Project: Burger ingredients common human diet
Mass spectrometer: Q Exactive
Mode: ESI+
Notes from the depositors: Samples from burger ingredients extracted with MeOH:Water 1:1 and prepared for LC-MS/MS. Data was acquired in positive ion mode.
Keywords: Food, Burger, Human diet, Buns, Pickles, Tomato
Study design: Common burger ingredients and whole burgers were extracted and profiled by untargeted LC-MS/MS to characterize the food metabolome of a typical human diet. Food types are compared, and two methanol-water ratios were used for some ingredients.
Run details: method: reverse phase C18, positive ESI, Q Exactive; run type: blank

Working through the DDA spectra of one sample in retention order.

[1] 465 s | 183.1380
Peak: 95.086 / 100 <C7H11+>
Peak: 81.070 / 94 <C6H9+>
Peak: 113.964 / 78
Peak: 107.086 / 43 <C8H11+>
Peak: 118.967 / 40
Peak: 147.117 / 35 <C11H15+>
Peak: 79.054 / 33 <C6H7+>
Peak: 71.050 / 31 <C4H7O+>
Peak: 72.081 / 31
Peak: 55.055 / 29 <C4H7+>
Peak: 105.070 / 25 <C8H9+>
Peak: 83.086 / 25 <C6H11+>
Peak: 100.076 / 24
Peak: 137.133 / 24 <C10H17+>
Peak: 141.984 / 20
Peak: 141.959 / 19
Peak: 67.055 / 19 <C5H7+>
Peak: 131.974 / 18
Peak: 97.101 / 17 <C7H13+>
Peak: 91.054 / 16 <C7H7+>
Peak: 119.085 / 14 <C9H11+>
Peak: 69.070 / 14 <C5H9+>
Peak: 159.969 / 10
Peak: 73.065 / 10 <C4H9O+>
Peak: 121.101 / 9
Peak: 100.957 / 9
Peak: 57.071 / 9 <C4H9+>
Peak: 85.065 / 9 <C5H9O+>
Peak: 165.128 / 9 <C11H17O+>
Peak: 72.938 / 8
Peak: 93.070 / 7 <C7H9+>
Peak: 83.050 / 6 <C5H7O+>
Peak: 90.948 / 5
Peak: 109.101 / 5 <C8H13+>
Peak: 183.138 / 4 <precursor>
What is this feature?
Ion formula C11H19O2+; adduct and structure open. Confidence 1.00.

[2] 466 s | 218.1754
Peak: 201.149 / 100 <C11H21O3+>
Peak: 137.133 / 26 <C10H17+>
Peak: 147.117 / 23 <C11H15+>
Peak: 81.070 / 19 <C6H9+>
Peak: 176.972 / 19
Peak: 95.086 / 19 <C7H11+>
Peak: 183.138 / 16 <C11H19O2+>
Peak: 83.086 / 10 <C6H11+>
Peak: 128.951 / 7
Peak: 107.086 / 6 <C8H11+>
Peak: 165.128 / 5 <C11H17O+>
Peak: 73.066 / 5 <C4H9O+>
Peak: 105.070 / 4 <C8H9+>
Peak: 194.983 / 4
Identity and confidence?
Ion formula C11H24NO3+; adduct and structure open. Confidence 1.00.

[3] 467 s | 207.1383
Peak: 207.138 / 100 <precursor>
Peak: 189.128 / 84 <C13H17O+>
Peak: 115.964 / 75
Peak: 161.133 / 62 <C12H17+>
Peak: 171.117 / 37 <C13H15+>
Peak: 147.117 / 26 <C11H15+>
Peak: 123.081 / 22 <C8H11O+>
Peak: 133.101 / 16 <C10H13+>
Peak: 93.070 / 15 <C7H9+>
Peak: 133.975 / 15
Peak: 165.991 / 14
Peak: 81.070 / 14 <C6H9+>
Peak: 99.081 / 13 <C6H11O+>
Peak: 109.065 / 13 <C7H9O+>
Peak: 119.086 / 12 <C9H11+>
Peak: 91.054 / 12 <C7H7+>
Peak: 105.070 / 11 <C8H9+>
Peak: 67.054 / 9 <C5H7+>
Peak: 95.086 / 9 <C7H11+>
Peak: 97.065 / 9 <C6H9O+>
Peak: 129.070 / 9 <C10H9+>
Peak: 107.086 / 9 <C8H11+>
Peak: 83.086 / 9 <C6H11+>
Peak: 79.055 / 9 <C6H7+>
Peak: 145.102 / 8 <C11H13+>
Peak: 111.080 / 8 <C7H11O+>
Peak: 189.163 / 7
Peak: 71.050 / 7 <C4H7O+>
Peak: 113.060 / 7 <C6H9O2+>
Peak: 95.049 / 7 <C6H7O+>
Peak: 125.060 / 6 <C7H9O2+>
Peak: 184.002 / 6
Peak: 99.044 / 5 <C5H7O2+>
Peak: 179.143 / 5 <C12H19O+>
Peak: 107.049 / 4 <C7H7O+>
Peak: 121.065 / 4 <C8H9O+>
Which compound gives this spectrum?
Ion formula C13H19O2+; adduct and structure open. Confidence 1.00.

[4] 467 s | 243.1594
Peak: 207.138 / 100 <C13H19O2+>
Peak: 189.128 / 71 <C13H17O+>
Peak: 243.159 / 51 <precursor>
Peak: 161.133 / 50 <C12H17+>
Peak: 171.117 / 31 <C13H15+>
Peak: 123.081 / 20 <C8H11O+>
Peak: 225.149 / 17 <C13H21O3+>
Peak: 147.117 / 11 <C11H15+>
Peak: 83.086 / 11 <C6H11+>
Peak: 81.070 / 10 <C6H9+>
Peak: 179.144 / 10 <C12H19O+>
Peak: 133.101 / 9 <C10H13+>
Peak: 109.065 / 9 <C7H9O+>
Peak: 95.085 / 8 <C7H11+>
Peak: 97.065 / 7 <C6H9O+>
Peak: 111.044 / 7
Peak: 119.086 / 7 <C9H11+>
Peak: 99.080 / 6 <C6H11O+>
Peak: 67.055 / 5 <C5H7+>
Peak: 111.081 / 5 <C7H11O+>
Peak: 135.117 / 5 <C10H15+>
Peak: 105.070 / 5 <C8H9+>
Peak: 113.060 / 5 <C6H9O2+>
Peak: 91.054 / 5 <C7H7+>
Peak: 189.164 / 5
Peak: 69.070 / 4 <C5H9+>
Which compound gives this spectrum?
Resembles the [M+H]+ spectrum of Dodecanedioic acid (O=C(O)CCCCCCCCCCC(=O)O, m/z 231.1591); the precursor differs by +C. 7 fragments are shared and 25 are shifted. So [M+H]+ of C13H22O4. The formula is firmer than the structure.

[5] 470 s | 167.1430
Peak: 149.133 / 100 <C11H17+>
Peak: 167.143 / 67 <precursor>
Peak: 83.086 / 45 <C6H11+>
Peak: 69.070 / 42 <C5H9+>
Peak: 93.070 / 32 <C7H9+>
Peak: 107.086 / 27 <C8H11+>
Peak: 81.070 / 26 <C6H9+>
Peak: 84.960 / 25
Peak: 95.086 / 21 <C7H11+>
Peak: 121.101 / 20
Peak: 55.055 / 19 <C4H7+>
Peak: 97.065 / 18 <C6H9O+>
Peak: 109.101 / 18 <C8H13+>
Peak: 67.055 / 15 <C5H7+>
Peak: 111.080 / 14 <C7H11O+>
Peak: 123.117 / 10 <C9H15+>
Peak: 79.054 / 10 <C6H7+>
Peak: 71.049 / 9 <C4H7O+>
Peak: 57.034 / 8 <C3H5O+>
Peak: 125.965 / 8
Peak: 97.101 / 7 <C7H13+>
Peak: 57.070 / 7 <C4H9+>
Peak: 125.097 / 5 <C8H13O+>
Which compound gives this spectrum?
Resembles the [M+H-2H2O]+ spectrum of 12-Hydroxy lauric acid (O=C(O)CCCCCCCCCCCO, m/z 181.1587); the precursor differs by -CH2. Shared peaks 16, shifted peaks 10. Ion formula C11H19O+.

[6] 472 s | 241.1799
Peak: 241.180 / 100 <precursor>
Peak: 223.170 / 66 <C14H23O2+>
Peak: 97.065 / 32 <C6H9O+>
Peak: 71.050 / 23 <C4H7O+>
Peak: 135.117 / 23 <C10H15+>
Peak: 95.086 / 21 <C7H11+>
Peak: 81.070 / 18 <C6H9+>
Peak: 153.127 / 17 <C10H17O+>
Peak: 69.070 / 15 <C5H9+>
Peak: 93.070 / 15 <C7H9+>
Peak: 121.101 / 14
Peak: 107.086 / 12 <C8H11+>
Peak: 111.044 / 12
Peak: 177.164 / 10
Peak: 205.159 / 9 <C14H21O+>
Peak: 67.055 / 9 <C5H7+>
Peak: 109.101 / 9 <C8H13+>
Peak: 187.148 / 7
Peak: 83.086 / 6 <C6H11+>
Peak: 83.049 / 6 <C5H7O+>
Peak: 181.122 / 5 <C11H17O2+>
Peak: 79.055 / 5 <C6H7+>
Peak: 119.085 / 5
Peak: 163.148 / 5
Peak: 85.065 / 5 <C5H9O+>
Peak: 163.112 / 4 <C11H15O+>
Peak: 131.085 / 4
Peak: 145.102 / 4
Peak: 55.055 / 4 <C4H7+>
Peak: 111.080 / 4 <C7H11O+>
Peak: 91.054 / 3 <C7H7+>
Peak: 99.080 / 3 <C6H11O+>
Peak: 57.070 / 3 <C4H9+>
Peak: 71.086 / 3 <C5H11+>
What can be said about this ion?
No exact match. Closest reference: 10-Hydroxydecanoic acid, O=C(O)CCCCCCCCCO ([M+H-H2O]+ 171.1380), shifted by +70.0419 (+C4H6O). (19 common, 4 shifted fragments) Ion formula C14H25O3+. The scaffold is a hypothesis.

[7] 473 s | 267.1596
Peak: 249.149 / 100 <C15H21O3+>
Peak: 221.154 / 97 <C14H21O2+>
Peak: 231.138 / 62 <C15H19O2+>
Peak: 185.133 / 58 <C14H17+>
Peak: 111.044 / 51 <C6H7O2+>
Peak: 171.117 / 41 <C13H15+>
Peak: 213.128 / 40 <C15H17O+>
Peak: 267.159 / 34 <precursor>
Peak: 203.143 / 30 <C14H19O+>
Peak: 195.117 / 21 <C15H15+>
Peak: 121.101 / 20
Peak: 107.086 / 19 <C8H11+>
Peak: 119.086 / 18 <C9H11+>
Peak: 133.102 / 18 <C10H13+>
Peak: 175.148 / 18 <C13H19+>
Peak: 239.165 / 17 <C14H23O3+>
Peak: 147.080 / 17 <C10H11O+>
Peak: 165.128 / 16 <C11H17O+>
Peak: 83.049 / 14 <C5H7O+>
Peak: 97.065 / 14 <C6H9O+>
Peak: 105.070 / 13 <C8H9+>
Peak: 131.085 / 13 <C10H11+>
Peak: 123.081 / 13 <C8H11O+>
Peak: 93.070 / 12 <C7H9+>
Peak: 165.091 / 12 <C10H13O2+>
Peak: 67.055 / 12 <C5H7+>
Peak: 81.070 / 11 <C6H9+>
Peak: 161.133 / 11 <C12H17+>
Peak: 137.097 / 11 <C9H13O+>
Peak: 79.055 / 10 <C6H7+>
Peak: 91.054 / 10 <C7H7+>
Peak: 109.101 / 10 <C8H13+>
Peak: 149.096 / 9 <C10H13O+>
Peak: 135.080 / 8 <C9H11O+>
Peak: 147.117 / 8 <C11H15+>
Peak: 83.086 / 8 <C6H11+>
What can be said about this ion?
Ion formula C15H23O4+; adduct and structure open. Confidence 0.99.

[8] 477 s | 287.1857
Peak: 187.148 / 100 <C14H19+>
Peak: 205.159 / 86 <C14H21O+>
Peak: 223.170 / 68 <C14H23O2+>
Peak: 81.070 / 51 <C6H9+>
Peak: 95.086 / 48 <C7H11+>
Peak: 121.101 / 43
Peak: 109.102 / 27 <C8H13+>
Peak: 67.055 / 21 <C5H7+>
Peak: 131.086 / 20 <C10H11+>
Peak: 251.165 / 19 <C15H23O3+>
Peak: 233.154 / 18 <C15H21O2+>
Peak: 269.175 / 15 <C15H25O4+>
Peak: 145.101 / 14 <C11H13+>
Peak: 107.086 / 12 <C8H11+>
Peak: 123.081 / 12 <C8H11O+>
Peak: 163.148 / 11
Peak: 119.086 / 11 <C9H11+>
Peak: 149.096 / 11 <C10H13O+>
Peak: 125.060 / 11
Peak: 189.165 / 10 <C14H21+>
Peak: 133.102 / 8 <C10H13+>
Peak: 97.101 / 8 <C7H13+>
Peak: 105.070 / 7 <C8H9+>
Peak: 79.055 / 6 <C6H7+>
Peak: 109.065 / 6 <C7H9O+>
Peak: 159.117 / 6 <C12H15+>
Peak: 123.117 / 6 <C9H15+>
Peak: 97.065 / 5 <C6H9O+>
Peak: 197.133 / 5 <C15H17+>
Peak: 177.165 / 5
Peak: 141.091 / 5 <C8H13O2+>
Peak: 251.062 / 5
Peak: 55.055 / 5 <C4H7+>
Peak: 215.145 / 4
Peak: 117.070 / 4 <C9H9+>
Peak: 66.015 / 4
Identity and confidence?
Level 3: related to the [M+H]+ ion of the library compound, O=C(O)CCCCCCCCCCC(=O)CCCCC(=O)O, with -C2H4 (-28.0313 Da). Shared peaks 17, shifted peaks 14. That gives C15H26O5 ([M+H]+). Treat the relationship as a lead only.

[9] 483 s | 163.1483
Peak: 163.148 / 100 <precursor>
Peak: 121.101 / 62
Peak: 107.086 / 47 <C8H11+>
Peak: 81.070 / 33 <C6H9+>
Peak: 93.070 / 32 <C7H9+>
Peak: 95.086 / 26 <C7H11+>
Peak: 139.982 / 20
Peak: 69.070 / 10 <C5H9+>
Peak: 55.055 / 10 <C4H7+>
Peak: 83.086 / 10 <C6H11+>
Peak: 135.117 / 10 <C10H15+>
Peak: 79.054 / 9 <C6H7+>
Peak: 145.065 / 9
Peak: 121.957 / 8
Peak: 105.034 / 7
Peak: 83.887 / 6
Peak: 50.910 / 5
Which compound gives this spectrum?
Ion formula C12H19+; adduct and structure open. Possibly formed in the source. Confidence 0.99.

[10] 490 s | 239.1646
Peak: 239.164 / 100 <precursor>
Peak: 211.169 / 78 <C13H23O2+>
Peak: 175.148 / 34 <C13H19+>
Peak: 57.034 / 31 <C3H5O+>
Peak: 121.101 / 30
Peak: 135.117 / 26 <C10H15+>
Peak: 81.070 / 22 <C6H9+>
Peak: 93.070 / 19 <C7H9+>
Peak: 95.086 / 17 <C7H11+>
Peak: 119.086 / 15 <C9H11+>
Peak: 85.065 / 12 <C5H9O+>
Peak: 105.070 / 11 <C8H9+>
Peak: 109.101 / 11 <C8H13+>
Peak: 221.154 / 10 <C14H21O2+>
Peak: 107.086 / 10 <C8H11+>
Peak: 133.101 / 10 <C10H13+>
Peak: 123.080 / 9 <C8H11O+>
Peak: 79.054 / 9 <C6H7+>
Peak: 83.086 / 7 <C6H11+>
Peak: 69.070 / 7 <C5H9+>
Peak: 71.050 / 7 <C4H7O+>
Peak: 123.117 / 7 <C9H15+>
Peak: 97.065 / 7 <C6H9O+>
Peak: 67.055 / 7 <C5H7+>
Peak: 161.133 / 6 <C12H17+>
Peak: 145.101 / 6 <C11H13+>
Peak: 111.044 / 6 <C6H7O2+>
Peak: 147.117 / 6 <C11H15+>
Peak: 185.133 / 6 <C14H17+>
Peak: 203.143 / 5 <C14H19O+>
Peak: 139.112 / 5 <C9H15O+>
Peak: 111.081 / 5 <C7H11O+>
Peak: 95.049 / 5 <C6H7O+>
Peak: 115.075 / 4 <C6H11O2+>
Peak: 163.111 / 4 <C11H15O+>
Peak: 91.054 / 4 <C7H7+>
What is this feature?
Ion formula C14H23O3+; adduct and structure open. Possibly formed in the source. Confidence 0.99.

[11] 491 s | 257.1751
Peak: 239.164 / 100 <C14H23O3+>
Peak: 211.169 / 65 <C13H23O2+>
Peak: 175.148 / 23 <C13H19+>
Peak: 121.101 / 17
Peak: 95.086 / 13 <C7H11+>
Peak: 109.101 / 13 <C8H13+>
Peak: 81.070 / 12 <C6H9+>
Peak: 57.034 / 12 <C3H5O+>
Peak: 135.117 / 9
Peak: 168.090 / 9
Peak: 93.070 / 8 <C7H9+>
Peak: 119.086 / 8 <C9H11+>
Peak: 133.101 / 7 <C10H13+>
Peak: 203.179 / 6
Peak: 83.086 / 6
Peak: 85.065 / 6 <C5H9O+>
Peak: 111.081 / 6 <C7H11O+>
Peak: 79.055 / 6 <C6H7+>
Peak: 105.070 / 5 <C8H9+>
Peak: 71.049 / 5
Peak: 107.086 / 5 <C8H11+>
Peak: 67.055 / 5 <C5H7+>
Peak: 221.153 / 5 <C14H21O2+>
Peak: 115.075 / 5
Peak: 123.117 / 5 <C9H15+>
Peak: 69.070 / 4 <C5H9+>
What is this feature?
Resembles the [M+H]+ spectrum of 3,4-Dimethyl-5-pentyl-2-furanpropanoic acid (CCCCCc1oc(CCC(=O)O)c(C)c1C, m/z 239.1642); the precursor differs by +H2O. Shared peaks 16, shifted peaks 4. Ion formula C14H25O4+. The scaffold is a hypothesis.

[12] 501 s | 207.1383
Peak: 207.138 / 100 <precursor>
Peak: 189.127 / 92 <C13H17O+>
Peak: 115.964 / 72
Peak: 171.117 / 48 <C13H15+>
Peak: 161.133 / 40 <C12H17+>
Peak: 147.117 / 36 <C11H15+>
Peak: 112.120 / 26
Peak: 139.131 / 21
Peak: 123.080 / 19 <C8H11O+>
Peak: 133.101 / 15 <C10H13+>
Peak: 111.117 / 15 <C8H15+>
Peak: 69.070 / 13 <C5H9+>
Peak: 109.065 / 13 <C7H9O+>
Peak: 93.070 / 12 <C7H9+>
Peak: 81.070 / 12 <C6H9+>
Peak: 138.128 / 11
Peak: 165.991 / 11
Peak: 91.054 / 11 <C7H7+>
Peak: 105.070 / 10 <C8H9+>
Peak: 79.054 / 10 <C6H7+>
Peak: 145.101 / 10 <C11H13+>
Peak: 67.055 / 10 <C5H7+>
Peak: 163.112 / 10 <C11H15O+>
Peak: 119.086 / 9 <C9H11+>
Peak: 166.142 / 9
Peak: 97.065 / 9 <C6H9O+>
Peak: 95.086 / 9 <C7H11+>
Peak: 133.975 / 9
Peak: 99.080 / 8 <C6H11O+>
Peak: 184.002 / 8
Peak: 111.080 / 8 <C7H11O+>
Peak: 82.065 / 7
Peak: 83.069 / 7
Peak: 129.070 / 6 <C10H9+>
Peak: 143.086 / 5 <C11H11+>
Peak: 107.085 / 5 <C8H11+>
Annotation?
Ion formula C13H19O2+; adduct and structure open. Possibly formed in the source. Confidence 1.00.

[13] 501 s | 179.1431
Peak: 179.143 / 100 <precursor>
Peak: 161.133 / 67 <C12H17+>
Peak: 128.951 / 31
Peak: 119.086 / 26 <C9H11+>
Peak: 95.086 / 23 <C7H11+>
Peak: 135.117 / 22 <C10H15+>
Peak: 133.101 / 21 <C10H13+>
Peak: 93.070 / 16 <C7H9+>
Peak: 121.101 / 16
Peak: 81.070 / 15 <C6H9+>
Peak: 146.962 / 12
Peak: 105.070 / 12 <C8H9+>
Peak: 97.065 / 10 <C6H9O+>
Peak: 155.975 / 9
Peak: 55.935 / 7
Peak: 107.086 / 7 <C8H11+>
Peak: 79.055 / 6 <C6H7+>
Peak: 169.977 / 6
Peak: 123.081 / 5 <C8H11O+>
Peak: 67.055 / 5 <C5H7+>
Peak: 109.065 / 5 <C7H9O+>
Peak: 88.968 / 5
Peak: 91.054 / 5 <C7H7+>
Peak: 69.070 / 5 <C5H9+>
Peak: 109.101 / 4 <C8H13+>
Peak: 102.948 / 4
Peak: 83.050 / 4 <C5H7O+>
Peak: 137.964 / 4
Peak: 137.097 / 4 <C9H13O+>
Peak: 115.012 / 3
Peak: 141.959 / 3
Peak: 111.984 / 3
What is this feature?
Ion formula C12H19O+; adduct and structure open. Confidence 1.00.

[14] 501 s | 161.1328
Peak: 161.133 / 100 <precursor>
Peak: 119.086 / 46 <C9H11+>
Peak: 133.101 / 31 <C10H13+>
Peak: 105.070 / 25 <C8H9+>
Peak: 91.054 / 13 <C7H7+>
Peak: 119.957 / 9
Peak: 95.086 / 7 <C7H11+>
Peak: 67.055 / 6 <C5H7+>
Peak: 81.070 / 5 <C6H9+>
Peak: 93.070 / 5 <C7H9+>
Peak: 69.070 / 4 <C5H9+>
Peak: 79.055 / 4 <C6H7+>
Peak: 72.081 / 4
Peak: 138.034 / 3
Peak: 99.045 / 3
Peak: 78.931 / 3
Peak: 118.033 / 2
Peak: 51.972 / 2
Peak: 124.905 / 2
What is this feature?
Ion formula C12H17+; adduct and structure open. Confidence 0.99.

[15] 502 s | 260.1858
Peak: 243.159 / 100 <C13H23O4+>
Peak: 161.133 / 28 <C12H17+>
Peak: 179.143 / 22 <C12H19O+>
Peak: 225.149 / 18 <C13H21O3+>
Peak: 189.128 / 9 <C13H17O+>
Peak: 95.085 / 7 <C7H11+>
Peak: 207.138 / 6 <C13H19O2+>
Peak: 81.070 / 5 <C6H9+>
Peak: 119.085 / 4 <C9H11+>
Best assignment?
Ion formula C13H26NO4+; adduct and structure open. Confidence 1.00.

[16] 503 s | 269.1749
Peak: 181.159 / 100 <C12H21O+>
Peak: 251.164 / 75 <C15H23O3+>
Peak: 269.175 / 69 <precursor>
Peak: 121.101 / 25
Peak: 113.060 / 22 <C6H9O2+>
Peak: 125.060 / 22 <C7H9O2+>
Peak: 97.065 / 21 <C6H9O+>
Peak: 163.148 / 20 <C12H19+>
Peak: 223.170 / 19 <C14H23O2+>
Peak: 95.086 / 18 <C7H11+>
Peak: 81.070 / 16 <C6H9+>
Peak: 93.070 / 14 <C7H9+>
Peak: 215.144 / 13 <C15H19O+>
Peak: 83.049 / 13 <C5H7O+>
Peak: 69.070 / 13 <C5H9+>
Peak: 187.148 / 12 <C14H19+>
Peak: 233.154 / 12 <C15H21O2+>
Peak: 205.159 / 10 <C14H21O+>
Peak: 109.101 / 10 <C8H13+>
Peak: 107.086 / 10 <C8H11+>
Peak: 79.054 / 9 <C6H7+>
Peak: 131.085 / 8 <C10H11+>
Peak: 149.096 / 8 <C10H13O+>
Peak: 195.175 / 8 <C13H23O+>
Peak: 67.055 / 7 <C5H7+>
Peak: 139.075 / 6 <C8H11O2+>
Peak: 135.080 / 6 <C9H11O+>
Peak: 133.101 / 5 <C10H13+>
Peak: 123.080 / 5 <C8H11O+>
Peak: 167.107 / 5 <C10H15O2+>
Peak: 123.117 / 5 <C9H15+>
Peak: 137.096 / 5 <C9H13O+>
Peak: 197.133 / 4 <C15H17+>
Peak: 153.091 / 4 <C9H13O2+>
Peak: 119.086 / 4 <C9H11+>
Peak: 151.076 / 4 <C9H11O2+>
What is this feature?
Ion formula C15H25O4+; adduct and structure open. Confidence 1.00.

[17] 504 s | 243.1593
Peak: 243.159 / 100 <precursor>
Peak: 161.133 / 76 <C12H17+>
Peak: 179.143 / 45 <C12H19O+>
Peak: 95.086 / 31 <C7H11+>
Peak: 189.128 / 23 <C13H17O+>
Peak: 225.149 / 19 <C13H21O3+>
Peak: 81.070 / 18 <C6H9+>
Peak: 133.101 / 17 <C10H13+>
Peak: 119.086 / 15 <C9H11+>
Peak: 207.138 / 14 <C13H19O2+>
Peak: 171.117 / 14 <C13H15+>
Peak: 137.133 / 13 <C10H17+>
Peak: 123.081 / 12 <C8H11O+>
Peak: 135.117 / 10 <C10H15+>
Peak: 83.086 / 10 <C6H11+>
Peak: 105.070 / 9 <C8H9+>
Peak: 147.117 / 7 <C11H15+>
Peak: 109.101 / 7 <C8H13+>
Peak: 121.101 / 6
Peak: 107.085 / 6 <C8H11+>
Peak: 67.055 / 6 <C5H7+>
Peak: 69.070 / 6 <C5H9+>
Peak: 97.065 / 5 <C6H9O+>
Peak: 91.054 / 5 <C7H7+>
Peak: 97.101 / 5 <C7H13+>
Peak: 93.070 / 5 <C7H9+>
Peak: 109.065 / 5 <C7H9O+>
Peak: 55.055 / 4 <C4H7+>
Peak: 129.070 / 4 <C10H9+>
Peak: 111.081 / 4 <C7H11O+>
Peak: 165.164 / 4 <C12H21+>
Peak: 183.174 / 3
Annotation?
Ion formula C13H23O4+; adduct and structure open. Class: Fatty Acyls. Confidence 1.00.

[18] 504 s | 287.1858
Peak: 269.175 / 100 <C15H25O4+>
Peak: 251.164 / 66 <C15H23O3+>
Peak: 181.159 / 39 <C12H21O+>
Peak: 223.169 / 21 <C14H23O2+>
Peak: 241.180 / 17 <C14H25O3+>
Peak: 121.101 / 16
Peak: 113.060 / 9 <C6H9O2+>
Peak: 233.155 / 9 <C15H21O2+>
Peak: 97.065 / 8 <C6H9O+>
Peak: 125.060 / 8 <C7H9O2+>
Peak: 215.144 / 7 <C15H19O+>
Peak: 187.149 / 7 <C14H19+>
Peak: 93.070 / 7 <C7H9+>
Peak: 95.086 / 7 <C7H11+>
Peak: 163.149 / 7 <C12H19+>
Peak: 81.070 / 6 <C6H9+>
Peak: 205.159 / 6 <C14H21O+>
Peak: 69.070 / 6 <C5H9+>
Peak: 109.102 / 5 <C8H13+>
Peak: 135.081 / 4 <C9H11O+>
Peak: 67.055 / 4 <C5H7+>
Peak: 197.133 / 4 <C15H17+>
What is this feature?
Likely formula C15H26O5 ([M+H]+, ion C15H27O5+). Confidence 0.98.
Chance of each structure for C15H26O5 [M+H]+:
  0.10 O=C(O)CCCCCCCCCCCC(=O)CC(=O)O (in silico)
  0.06 4-oxopentadecanedioic acid, O=C(O)CCCCCCCCCCC(=O)CCC(=O)O
  0.04 6-oxopentadecanedioic acid, O=C(O)CCCCCCCCC(=O)CCCCC(=O)O
  0.80 other
